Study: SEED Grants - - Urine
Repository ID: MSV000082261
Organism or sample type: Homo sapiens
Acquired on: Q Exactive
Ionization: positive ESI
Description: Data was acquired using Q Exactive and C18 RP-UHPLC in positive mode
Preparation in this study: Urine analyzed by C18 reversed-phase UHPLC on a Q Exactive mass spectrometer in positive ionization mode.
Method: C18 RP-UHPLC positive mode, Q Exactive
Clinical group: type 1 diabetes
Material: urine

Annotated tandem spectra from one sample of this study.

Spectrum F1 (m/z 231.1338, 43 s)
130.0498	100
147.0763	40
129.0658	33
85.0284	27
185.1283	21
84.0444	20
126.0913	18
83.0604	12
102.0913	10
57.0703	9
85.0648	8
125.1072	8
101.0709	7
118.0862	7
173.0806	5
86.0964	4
Likely formula C10H18N2O4 ([M+H]+, ion C10H19N2O4+). Class: Carboxylic acids and derivatives. Estimated probability 0.99.
Peak formulas, by exact mass: m/z 185.1283 C9H17N2O2+ (loss of CH2O2); m/z 173.0806 C8H13O4+ (loss of C2H6N2); m/z 147.0763 C5H11N2O3+ (loss of C5H8O); m/z 130.0498 C5H8NO3+; m/z 129.0658 C5H9N2O2+; m/z 126.0913 C7H12NO+; m/z 125.1072 C7H13N2+; m/z 118.0862 C5H12NO2+; m/z 102.0913 C5H12NO+; m/z 101.0709 C4H9N2O+; m/z 86.0964 C5H12N+; m/z 85.0648 C5H9O+; m/z 85.0284 C4H5O2+; m/z 84.0444 C4H6NO+; m/z 83.0604 C4H7N2+; m/z 57.0703 C4H9+
Ranked candidates for C10H18N2O4 [M+H]+: valerylglutamine, CCCCC(=O)NC(CCC(N)=O)C(=O)O, p=0.21; isovalerylglutamine, CC(C)CC(=O)NC(CCC(N)=O)C(=O)O, p=0.06; something else, p=0.73

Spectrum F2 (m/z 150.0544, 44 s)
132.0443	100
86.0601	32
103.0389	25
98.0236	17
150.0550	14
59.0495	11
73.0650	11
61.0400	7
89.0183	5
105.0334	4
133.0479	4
Likely formula C8H7NO2 ([M+H]+, ion C8H8NO2+). Estimated probability 0.95.
Peak formulas, by exact mass: m/z 150.0550 C8H8NO2+ precursor; m/z 132.0443 C8H6NO+ (loss of H2O); m/z 105.0334 C7H5O+ (loss of CH3NO); m/z 98.0236 C4H4NO2+ (loss of C4H4)
Ranked candidates for C8H7NO2 [M+H]+: 3H-indole-2,3-diol, OC1=Nc2ccccc2C1O, p=0.22; something else, p=0.78

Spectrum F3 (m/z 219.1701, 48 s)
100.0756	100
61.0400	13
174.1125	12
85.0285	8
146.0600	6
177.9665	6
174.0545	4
Likely formula C10H22N2O3 ([M+H]+, ion C10H23N2O3+). Estimated probability 0.91.
Peak formulas, by exact mass: m/z 174.1125 C8H16NO3+ (loss of C2H7N); m/z 100.0756 C5H10NO+; m/z 85.0285 C4H5O2+
